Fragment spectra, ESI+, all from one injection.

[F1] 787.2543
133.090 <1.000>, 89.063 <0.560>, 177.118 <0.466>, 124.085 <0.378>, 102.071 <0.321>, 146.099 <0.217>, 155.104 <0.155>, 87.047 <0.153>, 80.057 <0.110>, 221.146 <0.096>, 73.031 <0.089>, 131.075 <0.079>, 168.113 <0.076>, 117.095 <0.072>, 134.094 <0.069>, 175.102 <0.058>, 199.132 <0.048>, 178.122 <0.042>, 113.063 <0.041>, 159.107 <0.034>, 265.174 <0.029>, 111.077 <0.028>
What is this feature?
Unknown. Retention time: 297 s.

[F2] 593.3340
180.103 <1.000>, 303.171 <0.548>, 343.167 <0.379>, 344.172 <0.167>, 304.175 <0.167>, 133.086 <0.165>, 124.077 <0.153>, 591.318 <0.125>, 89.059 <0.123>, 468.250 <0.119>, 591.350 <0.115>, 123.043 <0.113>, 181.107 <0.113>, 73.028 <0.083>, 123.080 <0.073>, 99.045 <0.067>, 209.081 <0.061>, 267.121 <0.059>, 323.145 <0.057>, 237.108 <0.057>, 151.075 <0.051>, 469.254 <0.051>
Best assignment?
Likely formula C33H44N4O6 ([M+H]+, ion C33H45N4O6+). Class: Tetrapyrroles and derivatives. Retention time: 328 s.
Candidates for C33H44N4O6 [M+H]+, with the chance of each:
47% Urobilinogen, CCC1=C(C)C(Cc2[nH]c(Cc3[nH]c(CC4NC(=O)C(C)=C4CC)c(C)c3CCC(=O)O)c(CCC(=O)O)c2C)NC1=O
14% CCC1=C(C)C(Cc2[nH]c(Cc3[nH]c(CC4NC(=O)C(CC)=C4C)c(C)c3CCC(=O)O)c(CCC(=O)O)c2C)NC1=O
39% something else
Annotated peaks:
73.028 C3H5O2+
99.045 C5H7O2+
151.075 C9H11O2+
180.103 C10H14NO2+
237.108 C8H17N2O6+
303.171 C17H23N2O3+
323.145 C24H19O+
343.167 C19H23N2O4+
468.250 C26H34N3O5+

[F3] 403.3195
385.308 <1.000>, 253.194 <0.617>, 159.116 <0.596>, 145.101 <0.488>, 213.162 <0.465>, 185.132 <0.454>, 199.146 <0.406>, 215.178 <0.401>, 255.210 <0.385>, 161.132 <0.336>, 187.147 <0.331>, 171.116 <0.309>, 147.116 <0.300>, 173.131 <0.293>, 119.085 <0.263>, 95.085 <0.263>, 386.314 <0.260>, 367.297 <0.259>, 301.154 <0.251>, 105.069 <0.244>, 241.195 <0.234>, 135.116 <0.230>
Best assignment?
Composition C26H43O3+; not identified further. Class: Steroids and steroid derivatives. Retention time: 315 s.
Annotated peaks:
95.085 C7H11+
105.069 C8H9+
119.085 C9H11+
135.116 C10H15+
145.101 C11H13+
147.116 C11H15+
159.116 C12H15+
161.132 C12H17+
171.116 C13H15+
185.132 C14H17+
187.147 C14H19+
213.162 C16H21+
215.178 C16H23+
241.195 C18H25+
255.210 C19H27+
367.297 C26H39O+ loss of 2 H2O
385.308 C26H41O2+ loss of H2O

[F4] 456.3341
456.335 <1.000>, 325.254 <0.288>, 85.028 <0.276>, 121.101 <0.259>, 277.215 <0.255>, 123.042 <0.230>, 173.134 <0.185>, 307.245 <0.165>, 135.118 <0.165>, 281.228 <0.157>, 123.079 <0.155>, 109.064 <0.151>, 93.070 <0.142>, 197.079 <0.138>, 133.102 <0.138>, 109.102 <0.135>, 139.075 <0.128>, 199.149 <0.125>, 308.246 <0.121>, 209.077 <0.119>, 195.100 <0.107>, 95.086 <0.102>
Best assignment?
Lipid: CAR 18:2;O2 (C25H45NO6, [M+H]+). Retention time: 329 s.
Annotated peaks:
85.028 C4H5O2+
93.070 C7H9+
95.086 C7H11+
109.064 C7H9O+
109.102 C8H13+
121.101 C9H13+
133.102 C10H13+
135.118 C10H15+
139.075 C8H11O2+
173.134 C13H17+
199.149 C15H19+
277.215 C18H29O2+
307.245 C23H31+
308.246 C15H34NO5+
325.254 C23H33O+
456.335 C25H46NO6+ (precursor)

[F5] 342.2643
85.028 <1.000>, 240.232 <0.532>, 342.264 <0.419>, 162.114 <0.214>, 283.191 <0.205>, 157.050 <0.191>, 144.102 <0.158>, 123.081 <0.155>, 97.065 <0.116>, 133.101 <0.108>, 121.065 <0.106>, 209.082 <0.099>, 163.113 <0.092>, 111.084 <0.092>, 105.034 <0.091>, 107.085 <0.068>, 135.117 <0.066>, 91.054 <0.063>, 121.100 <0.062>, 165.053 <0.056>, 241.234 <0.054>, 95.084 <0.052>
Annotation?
CAR 12:1, C19H35NO4, [M+H]+; acylcarnitine by its class-specific fragments. Retention time: 322 s.
Annotated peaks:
85.028 C4H5O2+
91.054 C7H7+
97.065 C6H9O+
105.034 C7H5O+
107.085 C8H11+
121.065 C8H9O+
133.101 C10H13+
135.117 C10H15+
144.102 C7H14NO2+
157.050 C7H9O4+
162.114 C7H16NO3+
163.113 C11H15O+
240.232 C15H30NO+
283.191 C16H27O4+ loss of C3H9N
342.264 C19H36NO4+ (precursor)

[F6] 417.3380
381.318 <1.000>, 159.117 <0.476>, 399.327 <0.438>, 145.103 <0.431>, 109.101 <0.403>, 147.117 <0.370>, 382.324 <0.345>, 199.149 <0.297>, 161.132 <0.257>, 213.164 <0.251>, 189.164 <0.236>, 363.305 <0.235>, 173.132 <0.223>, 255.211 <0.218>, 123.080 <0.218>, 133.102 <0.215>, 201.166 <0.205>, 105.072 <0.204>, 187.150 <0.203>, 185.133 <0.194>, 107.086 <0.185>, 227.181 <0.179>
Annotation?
Level 2: 5beta-Bufol | C27H48O5 | [M+H-2H2O]+ | CC(CCCC(C)(O)CO)C1CCC2C3C(O)CC4CC(O)CCC4(C)C3CC(O)C12C Ambiguous: CC(CO)C(O)CCC(C)C1CCC2C3C(O)CC4CC(O)CCC4(C)C3CC(O)C12C fits too. (Steroids and steroid derivatives). Retention time: 325 s.
Annotated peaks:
107.086 C8H11+
109.101 C8H13+
133.102 C10H13+
145.103 C11H13+
147.117 C11H15+
159.117 C12H15+
161.132 C12H17+
173.132 C13H17+
185.133 C14H17+
187.150 C14H19+
189.164 C14H21+
199.149 C15H19+
201.166 C15H21+
213.164 C16H21+
227.181 C17H23+
255.211 C19H27+
363.305 C27H39+ loss of 3 H2O
381.318 C27H41O+ loss of 2 H2O
399.327 C27H43O2+ loss of H2O

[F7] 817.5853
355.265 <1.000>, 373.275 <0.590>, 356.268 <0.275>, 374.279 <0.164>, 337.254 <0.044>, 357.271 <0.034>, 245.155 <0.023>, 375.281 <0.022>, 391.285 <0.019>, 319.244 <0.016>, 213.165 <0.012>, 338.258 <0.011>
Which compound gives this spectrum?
Composition C48H81O10+; not identified further. Class: Steroids and steroid derivatives. Retention time: 318 s.
Annotated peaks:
337.254 C24H33O+
355.265 C24H35O2+
373.275 C24H37O3+

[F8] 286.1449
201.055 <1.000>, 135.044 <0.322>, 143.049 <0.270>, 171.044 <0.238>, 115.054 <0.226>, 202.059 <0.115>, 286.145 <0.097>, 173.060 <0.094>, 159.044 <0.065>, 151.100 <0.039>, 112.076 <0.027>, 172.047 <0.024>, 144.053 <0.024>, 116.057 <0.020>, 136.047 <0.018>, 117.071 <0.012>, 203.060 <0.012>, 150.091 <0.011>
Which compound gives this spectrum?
[M+H]+ of Piperine (C17H19NO3); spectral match. C(C=Cc1ccc2c(c1)OCO2)=CC(=O)N1CCCCC1. Compound class: Alkaloids and derivatives. Retention time: 337 s.
Annotated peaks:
112.076 C6H10NO+ from *C(=O)N1CCCCC1
115.054 C9H7+
117.071 C9H9+
135.044 C8H7O2+
143.049 C10H7O+
150.091 C9H12NO+
159.044 C10H7O2+
171.044 C11H7O2+
173.060 C11H9O2+ from *C=CC=Cc1ccc2c(c1)OCO2
201.055 C12H9O3+ from *C(=O)C=CC=Cc1ccc2c(c1)OCO2
286.145 C17H20NO3+ (precursor)

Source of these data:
Species: Homo sapiens
Acquired on: maXis
Study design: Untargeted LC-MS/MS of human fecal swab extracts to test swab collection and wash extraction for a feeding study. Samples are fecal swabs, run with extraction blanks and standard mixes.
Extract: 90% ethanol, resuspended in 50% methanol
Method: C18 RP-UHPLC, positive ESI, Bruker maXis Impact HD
Material: feces (swab extract)
Project: feeding study
Accession: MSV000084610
